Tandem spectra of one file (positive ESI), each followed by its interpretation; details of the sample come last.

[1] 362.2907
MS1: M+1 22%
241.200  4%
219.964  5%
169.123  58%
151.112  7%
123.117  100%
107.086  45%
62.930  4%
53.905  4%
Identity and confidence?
Composition C19H40NO5+; not identified further. Retention time: 56 s. CE 30.
Annotated peaks: 169.123 = C10H17O2+ | 151.112 = C10H15O+ | 123.117 = C9H15+ | 107.086 = C8H11+

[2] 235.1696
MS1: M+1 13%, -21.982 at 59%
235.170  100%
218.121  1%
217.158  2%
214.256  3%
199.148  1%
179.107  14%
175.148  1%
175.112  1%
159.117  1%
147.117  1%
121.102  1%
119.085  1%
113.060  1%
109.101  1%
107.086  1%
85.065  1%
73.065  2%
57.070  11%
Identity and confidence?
Composition C15H23O2+; not identified further. Retention time: 55 s. CE 30.
Annotated peaks: 235.170 = C15H23O2+ precursor | 217.158 = C15H21O+ (H2O lost) | 199.148 = C15H19+ (2 H2O lost) | 179.107 = C11H15O2+ (C4H8 lost) | 175.148 = C13H19+ (C2H4O2 lost) | 175.112 = C12H15O+ (C3H8O lost) | 159.117 = C12H15+ (C3H8O2 lost) | 147.117 = C11H15+ (C4H8O2 lost) | 121.102 = C9H13+ | 119.085 = C9H11+ | 113.060 = C6H9O2+ | 109.101 = C8H13+ | 107.086 = C8H11+ | 85.065 = C5H9O+ | 73.065 = C4H9O+ | 57.070 = C4H9+

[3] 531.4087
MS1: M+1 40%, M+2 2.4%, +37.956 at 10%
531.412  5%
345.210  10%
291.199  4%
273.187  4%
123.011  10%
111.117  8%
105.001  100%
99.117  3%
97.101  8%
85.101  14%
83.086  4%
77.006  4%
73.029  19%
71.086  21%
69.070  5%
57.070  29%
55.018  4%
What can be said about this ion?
[M+H]+ of C30H58O5S; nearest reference CCCCCCCCCCCCOC(=O)CCSCCC(=O)OCCCCCCC(O)CCCCC, or a close isomer. Chain, branch and double-bond positions are not determined. Class: Organic acids and derivatives / Carboxylic acids and derivatives. Retention time: 54 s. CE 30.
Annotated peaks: 531.412 = C30H59O5S+ precursor | 345.210 = C18H33O4S+ | 291.199 = C15H31O3S+ | 123.011 = C3H7O3S+ | 111.117 = C8H15+ | 105.001 = C3H5O2S+ | 99.117 = C7H15+ | 97.101 = C7H13+ | 85.101 = C6H13+ | 83.086 = C6H11+ | 77.006 = C2H5OS+ | 73.029 = C3H5O2+ | 71.086 = C5H11+

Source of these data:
Sample origin: Arabidopsis thaliana
MS platform: Thermo Q Exactive HF hybrid Orbitrap
Method: HILIC amide, positive mode
Material: plant tissue
Title: Arabidopsis Nit1 knockout metabolomics
